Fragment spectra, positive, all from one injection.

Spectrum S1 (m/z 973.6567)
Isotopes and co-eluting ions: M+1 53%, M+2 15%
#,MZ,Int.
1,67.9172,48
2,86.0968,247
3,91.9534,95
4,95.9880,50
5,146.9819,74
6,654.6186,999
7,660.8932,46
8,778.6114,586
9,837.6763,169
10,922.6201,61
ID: No annotation. Eluted at 16.7 min. CE 27.5.

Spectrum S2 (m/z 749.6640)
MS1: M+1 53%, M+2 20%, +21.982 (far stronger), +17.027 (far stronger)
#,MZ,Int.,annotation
1,57.0703,688,C4H9+
2,71.0858,629,C5H11+
3,81.0702,597,C6H9+
4,83.0859,572,C6H11+
5,95.0858,999,C7H11+
6,109.1016,770,C8H13+
7,183.1752,435,C12H23O+
8,467.4109,692,C29H55O4+
9,521.4575,509,C33H61O4+
10,549.4890,577,C35H65O4+
ID: Likely formula C47H88O6 ([M+H]+, ion C47H89O6+). Likely class: Glycerolipids. Estimated probability 1.00. Eluted at 19.6 min. CE 27.5.

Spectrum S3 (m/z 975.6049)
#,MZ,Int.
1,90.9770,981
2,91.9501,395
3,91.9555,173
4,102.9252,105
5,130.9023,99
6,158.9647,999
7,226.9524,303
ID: Unknown. Eluted at 19.6 min. CE 27.5.

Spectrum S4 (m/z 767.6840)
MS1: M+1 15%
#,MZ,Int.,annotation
1,57.0704,676,C4H9+
2,81.0701,633,C6H9+
3,95.0858,999,C7H11+
4,109.1015,600,C8H13+
5,469.4180,911,
6,470.4207,559,C28H56NO4+
7,521.4489,788,
8,522.4515,692,C32H60NO4+
9,549.4804,723,C30H65N2O6+
10,550.4830,700,C34H64NO4+
ID: Ion formula C46H91N2O6+; adduct and structure open. Another ion of the same compound would help confirm this. Estimated probability 0.91. Eluted at 18.8 min. CE 27.5.

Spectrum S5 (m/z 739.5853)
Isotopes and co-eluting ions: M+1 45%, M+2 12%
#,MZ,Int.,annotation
1,57.0703,76,C4H9+
2,91.9490,99,
3,95.0860,94,C7H11+
4,109.1017,102,C8H13+
5,183.1758,109,C12H23O+
6,439.3801,146,
7,461.3629,192,
8,517.4266,241,
9,539.4097,356,C33H56NaO4+
10,739.5885,999,C45H80NaO6+ (precursor)
ID: Likely formula C45H80O6 ([M+Na]+, ion C45H80NaO6+). Likely class: Glycerolipids. Estimated probability 0.92. Eluted at 17.0 min. CE 27.5.

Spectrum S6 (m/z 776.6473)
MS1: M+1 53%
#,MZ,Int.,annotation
1,86.0968,31,
2,91.9489,44,
3,91.9551,32,
4,184.0739,999,C5H15NO4P+
ID: Lipid PC O-36:0 (C44H90NO7P, [M+H]+); chains and positions are not fixed. Estimated probability 1.00. Eluted at 16.3 min. CE 27.5.

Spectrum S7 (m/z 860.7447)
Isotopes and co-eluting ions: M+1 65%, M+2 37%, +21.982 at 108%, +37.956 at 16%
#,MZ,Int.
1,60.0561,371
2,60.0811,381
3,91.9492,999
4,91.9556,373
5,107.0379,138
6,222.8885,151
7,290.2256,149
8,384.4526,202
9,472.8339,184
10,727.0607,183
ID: Unassigned. Eluted at 19.8 min. CE 27.5.

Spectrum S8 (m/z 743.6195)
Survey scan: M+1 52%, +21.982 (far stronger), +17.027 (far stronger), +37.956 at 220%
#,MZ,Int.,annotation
1,57.0703,427,C4H9+
2,91.9504,434,
3,95.0860,312,C7H11+
4,109.1016,332,C8H13+
5,189.1653,297,C14H21+
6,203.1799,286,C15H23+
7,257.2118,770,C15H29O3+
8,269.2276,583,C20H29+
9,287.2383,999,C20H31O+
10,439.3810,339,C27H51O4+
ID: Likely formula C47H82O6 ([M+H]+, ion C47H83O6+). Likely class: Glycerolipids. Estimated probability 0.92. Eluted at 17.5 min. CE 27.5.

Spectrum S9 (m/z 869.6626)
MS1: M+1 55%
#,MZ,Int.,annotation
1,91.9509,470,
2,95.0857,107,C7H11+
3,221.8211,72,
4,257.2125,170,C15H29O3+
5,327.2299,111,
6,541.4213,80,C33H58NaO4+
7,543.4406,152,
8,565.4244,531,
9,669.4832,171,C43H66NaO4+
10,869.6663,999,C55H90NaO6+ (precursor)
ID: Tentative composition C55H90NaO6+. Eluted at 18.4 min. CE 27.5.

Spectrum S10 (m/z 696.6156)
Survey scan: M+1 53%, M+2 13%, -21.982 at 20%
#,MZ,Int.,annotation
1,57.0703,406,C4H9+
2,81.0701,509,C6H9+
3,91.9495,429,
4,95.0860,567,C7H11+
5,183.1754,500,C12H23O+
6,397.3289,329,C24H45O4+
7,411.3472,405,C25H47O4+
8,439.3777,434,C27H51O4+
9,479.4124,999,C30H55O4+
10,507.4413,413,C32H59O4+
ID: Level 3: TG 39:1 | C42H78O6 | [M+NH4]+. Eluted at 17.1 min. CE 27.5.

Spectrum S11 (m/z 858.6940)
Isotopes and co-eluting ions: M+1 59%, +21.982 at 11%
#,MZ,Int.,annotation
1,86.0970,24,
2,91.9481,37,
3,91.9540,59,
4,111.0402,23,
5,184.0739,999,C5H15NO4P+
6,226.9200,22,
7,516.5954,22,
8,647.9195,22,
9,673.4464,22,
10,853.0437,26,
ID: PC 41:1, C49H96NO8P, [M+H]+; phosphatidylcholine by its class-specific fragments. Eluted at 17.5 min. CE 27.5.

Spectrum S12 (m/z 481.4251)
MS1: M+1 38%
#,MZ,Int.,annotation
1,57.0703,999,C4H9+
2,71.0858,992,C5H11+
3,81.0702,387,C6H9+
4,83.0859,203,C6H11+
5,85.1016,723,C6H13+
6,91.9502,240,
7,95.0858,806,C7H11+
8,109.1014,478,C8H13+
9,183.1748,269,C12H23O+
10,481.4251,504,C30H57O4+ (precursor)
ID: Ion formula C30H57O4+; adduct and structure open. Likely class: Glycerolipids. Possibly formed in the source. Estimated probability 1.00. Eluted at 19.1 min. CE 27.5.

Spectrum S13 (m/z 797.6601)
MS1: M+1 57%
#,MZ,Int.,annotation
1,71.0859,80,C5H11+
2,95.0858,93,C7H11+
3,109.1014,87,C8H13+
4,495.4420,135,
5,517.4252,115,
6,519.4420,114,
7,541.4221,160,C33H58NaO4+
8,575.5053,91,
9,597.4882,123,C37H66NaO4+
10,797.6649,999,C49H90NaO6+ (precursor)
ID: Likely formula C49H90O6 ([M+Na]+, ion C49H90NaO6+). Likely class: Glycerolipids. Estimated probability 0.98. Eluted at 19.7 min. CE 27.5.

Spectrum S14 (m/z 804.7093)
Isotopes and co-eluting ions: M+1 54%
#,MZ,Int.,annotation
1,81.0701,748,C6H9+
2,83.0859,520,C6H11+
3,91.9477,491,
4,91.9538,976,
5,95.0857,587,C7H11+
6,109.1014,649,C8H13+
7,121.1018,422,C9H13+
8,507.4427,999,C32H59O4+
9,519.4419,778,C33H59O4+
10,587.5026,602,C38H67O4+
ID: Ion formula C50H94NO6+; adduct and structure open. Likely class: Glycerolipids. Estimated probability 0.99. Eluted at 19.3 min. CE 27.5.

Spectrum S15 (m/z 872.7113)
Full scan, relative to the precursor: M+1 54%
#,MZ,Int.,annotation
1,86.0968,43,C5H12N+
2,91.9538,27,
3,184.0740,999,C5H15NO4P+
ID: Likely formula C50H98NO8P ([M+H]+, ion C50H99NO8P+). Likely class: Glycerophospholipids. Estimated probability 0.93. Eluted at 18.3 min. CE 27.5.

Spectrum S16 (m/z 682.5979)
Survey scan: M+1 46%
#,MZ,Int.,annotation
1,57.0703,503,C4H9+
2,71.0858,588,C5H11+
3,91.9480,626,
4,91.9546,721,
5,95.0859,670,C7H11+
6,409.3315,663,C25H45O4+
7,437.3637,444,C27H49O4+
8,465.3965,999,C29H53O4+
9,467.4125,545,C29H55O4+
10,495.4403,427,C31H59O4+
ID: Ion formula C41H80NO6+; adduct and structure open. Estimated probability 0.99. Eluted at 16.9 min. CE 27.5.

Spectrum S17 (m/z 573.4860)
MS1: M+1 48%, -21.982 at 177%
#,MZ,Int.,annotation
1,67.0546,585,C5H7+
2,69.0701,508,C5H9+
3,81.0702,999,C6H9+
4,83.0857,506,C6H11+
5,91.9497,616,
6,95.0858,880,C7H11+
7,109.1015,457,C8H13+
8,121.1023,382,C9H13+
9,123.1175,295,C9H15+
10,573.4888,526,C35H66NaO4+ (precursor)
ID: Ion formula C35H66NaO4+; adduct and structure open. Another ion of the same compound would help confirm this. Estimated probability 0.96. Eluted at 19.7 min. CE 27.5.

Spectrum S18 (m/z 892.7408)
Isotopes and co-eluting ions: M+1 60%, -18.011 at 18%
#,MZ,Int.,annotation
1,67.0546,919,C5H7+
2,81.0701,999,C6H9+
3,91.0545,722,C7H7+
4,93.0705,588,C7H9+
5,95.0859,930,C7H11+
6,109.1016,586,C8H13+
7,121.1015,718,C9H13+
8,285.2438,785,C17H33O3+
9,547.4692,698,C35H63O4+
10,571.4720,621,C37H63O4+
ID: Tentative composition C57H98NO6+. Eluted at 19.3 min. CE 27.5.

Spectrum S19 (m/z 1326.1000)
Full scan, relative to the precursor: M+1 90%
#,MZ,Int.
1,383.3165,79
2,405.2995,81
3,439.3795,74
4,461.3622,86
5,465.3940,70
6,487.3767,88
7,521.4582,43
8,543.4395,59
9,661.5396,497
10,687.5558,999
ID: Not annotated. Eluted at 16.5 min. CE 27.5.

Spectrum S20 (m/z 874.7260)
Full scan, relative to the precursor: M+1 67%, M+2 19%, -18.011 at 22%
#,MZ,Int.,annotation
1,79.9360,32,
2,91.9505,186,
3,121.8579,37,
4,156.1417,45,
5,184.0738,999,C5H15NO4P+
6,263.0579,41,
7,570.5213,47,
8,614.1545,49,
ID: Level 3: PC 42:0 | C50H100NO8P | [M+H]+. Sum composition; the individual chains are not resolved. Eluted at 19.2 min. CE 27.5.

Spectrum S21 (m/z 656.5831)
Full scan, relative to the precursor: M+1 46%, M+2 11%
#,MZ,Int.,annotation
1,57.0704,335,C4H9+
2,71.0858,219,C5H11+
3,85.1012,169,C6H13+
4,95.0858,320,C7H11+
5,109.1018,245,C8H13+
6,127.1121,164,C8H15O+
7,183.1749,367,C12H23O+
8,383.3161,231,C23H43O4+
9,411.3478,249,C25H47O4+
10,439.3796,999,C27H51O4+
ID: Ion formula C39H78NO6+; adduct and structure open. Estimated probability 1.00. Eluted at 16.7 min. CE 27.5.

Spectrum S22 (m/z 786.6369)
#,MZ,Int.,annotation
1,86.0967,34,
2,91.9529,44,
3,184.0739,999,C5H15NO4P+
4,392.2926,41,
5,395.3537,179,C25H47O3+
ID: Likely formula C45H88NO7P ([M+H]+, ion C45H89NO7P+). Estimated probability 0.93. Eluted at 17.5 min. CE 27.5.

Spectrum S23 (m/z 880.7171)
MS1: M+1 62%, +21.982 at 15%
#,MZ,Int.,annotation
1,86.0968,113,C5H12N+
2,87.0947,53,
3,91.9513,274,
4,146.9826,121,
5,184.0739,999,C5H15NO4P+
6,880.7228,287,C52H99NO7P+ (precursor)
ID: Lipid PC O-44:4 (C52H98NO7P, [M+H]+); chains and positions are not fixed. Estimated probability 0.99. Eluted at 17.5 min. CE 27.5.

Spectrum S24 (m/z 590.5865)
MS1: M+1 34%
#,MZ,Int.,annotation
1,91.9475,91,
2,91.9536,223,
3,115.8963,59,
4,121.9203,65,
5,236.2383,558,C16H30N+
6,238.2536,105,C16H32N+
7,250.2534,999,C17H32N+
8,264.2695,393,C18H34N+
9,268.2643,111,C17H34NO+
10,283.9560,61,
ID: Lipid: Cer 39:1;O2 (C39H77NO3, [M+H-H2O]+). Eluted at 16.0 min. CE 27.5.

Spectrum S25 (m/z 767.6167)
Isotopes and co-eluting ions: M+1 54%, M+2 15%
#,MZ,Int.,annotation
1,57.0703,66,C4H9+
2,95.0860,95,C7H11+
3,109.1018,85,C8H13+
4,183.1756,86,C12H23O+
5,257.2114,132,C15H29O3+
6,439.3806,206,
7,461.3605,140,
8,545.4574,111,
9,567.4387,304,C35H60NaO4+
10,767.6177,999,C47H84NaO6+ (precursor)
ID: Likely formula C47H84O6 ([M+Na]+, ion C47H84NaO6+). Likely class: Glycerolipids. Estimated probability 0.94. Eluted at 18.4 min. CE 27.5.

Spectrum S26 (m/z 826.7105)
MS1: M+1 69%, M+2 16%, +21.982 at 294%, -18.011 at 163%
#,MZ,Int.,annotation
1,63.9212,86,
2,91.9496,326,
3,184.0743,247,
4,264.2697,999,C18H34N+
5,282.2796,186,C18H36NO+
6,544.0015,114,
7,734.3625,122,
ID: HexCer 18:1;O2/25:0, C49H95NO8, [M+H]+; hexosylceramide by its class-specific fragments. Double-bond positions are not determined. Eluted at 17.5 min. CE 27.5.

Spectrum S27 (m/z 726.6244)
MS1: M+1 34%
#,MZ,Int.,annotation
1,71.0859,257,C5H11+
2,91.9493,598,
3,95.0855,243,C7H11+
4,109.1015,288,C8H13+
5,246.8017,215,
6,387.3911,229,
7,439.3795,285,C27H51O4+
8,467.4123,999,C29H55O4+
9,509.4079,263,
10,685.4338,374,
ID: Ion formula C43H84NO7+; adduct and structure open. Likely class: Glycerolipids. Estimated probability 0.97. Eluted at 16.1 min. CE 27.5.

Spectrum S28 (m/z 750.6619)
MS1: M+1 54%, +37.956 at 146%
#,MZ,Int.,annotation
1,71.0859,281,C5H11+
2,81.0703,306,C6H9+
3,85.1014,420,C6H13+
4,91.9511,999,
5,95.0862,597,C7H11+
6,109.1022,331,C8H13+
7,453.3958,898,C28H53O4+
8,519.4453,364,C33H59O4+
9,533.4542,837,C34H61O4+
10,713.5099,331,
ID: Lipid: TG 43:2 (C46H84O6, [M+NH4]+). Eluted at 18.3 min. CE 27.5.

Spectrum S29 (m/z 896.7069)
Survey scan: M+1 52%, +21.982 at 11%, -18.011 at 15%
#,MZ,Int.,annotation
1,63.9106,31,
2,86.0965,41,C5H12N+
3,88.9017,30,
4,91.9472,50,
5,91.9529,133,
6,163.9543,36,
7,184.0739,999,C5H15NO4P+
8,416.2003,33,
9,598.5714,29,
10,868.6771,36,
ID: [M+H]+ of PC 44:3, C52H98NO8P (rule-based lipid annotation). Sum composition; the individual chains are not resolved. Eluted at 17.5 min. CE 27.5.

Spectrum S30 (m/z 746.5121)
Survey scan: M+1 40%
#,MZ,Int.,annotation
1,82.9710,209,
2,91.9519,800,
3,107.9668,254,
4,184.0739,999,C5H15NO4P+
5,358.1148,189,
6,630.2643,199,
7,661.5403,723,
ID: Precursor ion composition C43H73NO7P+; no structure assigned. Eluted at 16.5 min. CE 27.5.

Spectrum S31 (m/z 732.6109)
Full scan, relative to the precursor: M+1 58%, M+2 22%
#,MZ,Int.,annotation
1,57.0704,252,C4H9+
2,71.0858,290,C5H11+
3,81.0700,276,C6H9+
4,85.1015,219,C6H13+
5,95.0860,450,C7H11+
6,155.1438,356,C10H19O+
7,184.0739,544,
8,229.1808,220,C13H25O3+
9,257.2115,262,C15H29O3+
10,411.3479,999,C25H47O4+
ID: triacylglycerol; TG 42:4; C45H78O6; [M+NH4]+. Eluted at 16.3 min. CE 27.5.

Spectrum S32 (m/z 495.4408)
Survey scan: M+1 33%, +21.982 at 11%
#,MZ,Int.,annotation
1,57.0704,999,C4H9+
2,67.0546,251,C5H7+
3,71.0858,847,C5H11+
4,81.0702,550,C6H9+
5,83.0856,370,C6H11+
6,85.1014,695,C6H13+
7,95.0858,987,C7H11+
8,109.1017,575,C8H13+
9,183.1752,284,C12H23O+
10,495.4415,813,C31H59O4+ (precursor)
ID: Ion formula C31H59O4+; adduct and structure open. Likely class: Glycerolipids. Estimated probability 1.00. Eluted at 19.1 min. CE 27.5.

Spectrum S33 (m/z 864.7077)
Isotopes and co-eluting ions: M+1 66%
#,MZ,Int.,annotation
1,67.0546,325,C5H7+
2,81.0702,365,C6H9+
3,91.0545,332,C7H7+
4,95.0857,499,C7H11+
5,109.1017,367,C8H13+
6,119.0861,339,C9H11+
7,133.1018,350,C10H13+
8,203.1802,435,C15H23+
9,257.2114,999,C15H29O3+
10,543.4396,366,C35H59O4+
ID: Likely formula C55H90O6 ([M+NH4]+, ion C55H94NO6+). Likely class: Glycerolipids. Estimated probability 0.99. Eluted at 18.4 min. CE 27.5.

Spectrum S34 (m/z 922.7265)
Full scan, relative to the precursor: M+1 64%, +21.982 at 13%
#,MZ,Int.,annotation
1,91.9484,106,
2,91.9543,134,
3,184.0739,999,C5H15NO4P+
4,225.8766,50,
5,235.8107,62,
6,296.6921,52,
7,356.9602,48,
ID: phosphatidylcholine; PC 46:4; C54H100NO8P; [M+H]+. Eluted at 18.3 min. CE 27.5.

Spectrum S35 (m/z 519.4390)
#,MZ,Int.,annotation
1,67.0546,413,C5H7+
2,69.0702,758,C5H9+
3,81.0701,711,C6H9+
4,83.0857,726,C6H11+
5,95.0859,999,C7H11+
6,97.1014,536,C7H13+
7,109.1017,718,C8H13+
8,121.1014,670,C9H13+
9,135.1174,531,C10H15+
10,519.4425,506,C33H59O4+ (precursor)
ID: Ion formula C33H59O4+; adduct and structure open. Estimated probability 0.93. Eluted at 19.6 min. CE 27.5.

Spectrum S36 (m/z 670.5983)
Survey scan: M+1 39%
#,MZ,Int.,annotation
1,57.0704,290,C4H9+
2,71.0858,311,C5H11+
3,85.1014,235,C6H13+
4,95.0859,508,C7H11+
5,109.1016,358,C8H13+
6,183.1747,364,C12H23O+
7,425.3642,270,C26H49O4+
8,439.3792,426,C27H51O4+
9,453.3954,999,C28H53O4+
10,467.4105,253,C29H55O4+
ID: Level 3: TG 37:0 | C40H76O6 | [M+NH4]+. Eluted at 17.0 min. CE 27.5.

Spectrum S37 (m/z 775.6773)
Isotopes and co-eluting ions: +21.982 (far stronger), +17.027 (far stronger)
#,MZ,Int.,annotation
1,57.0705,499,C4H9+
2,69.0704,607,C5H9+
3,71.0859,430,C5H11+
4,81.0702,757,C6H9+
5,83.0860,481,C6H11+
6,95.0859,999,C7H11+
7,97.1018,701,C7H13+
8,109.1019,517,C8H13+
9,121.1019,372,C9H13+
10,493.4259,425,C31H57O4+
ID: Likely formula C49H90O6 ([M+H]+, ion C49H91O6+). Likely class: Glycerolipids. Estimated probability 0.93. Eluted at 19.6 min. CE 27.5.

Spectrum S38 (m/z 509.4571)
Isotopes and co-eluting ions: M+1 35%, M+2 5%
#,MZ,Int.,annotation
1,57.0704,999,C4H9+
2,69.0702,356,C5H9+
3,71.0859,752,C5H11+
4,81.0702,456,C6H9+
5,83.0858,490,C6H11+
6,85.1014,410,C6H13+
7,91.9516,617,
8,95.0859,790,C7H11+
9,109.1016,649,C8H13+
10,509.4581,780,C32H61O4+ (precursor)
ID: Ion formula C32H61O4+; adduct and structure open. Likely class: Glycerolipids. Possibly formed in the source. Estimated probability 0.92. Eluted at 19.0 min. CE 27.5.

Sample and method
Species: Mus musculus
Mass spectrometer: Thermo Q Exactive Orbitrap
Run details: medium: linoleic acid-enriched diet; treatment: vehicle; material: blood plasma; sample source: Plasma; diet: LA; chromatography: Reversed phase; Thermo Acclaim C30 (150 x 2.1mm,3um)
Title: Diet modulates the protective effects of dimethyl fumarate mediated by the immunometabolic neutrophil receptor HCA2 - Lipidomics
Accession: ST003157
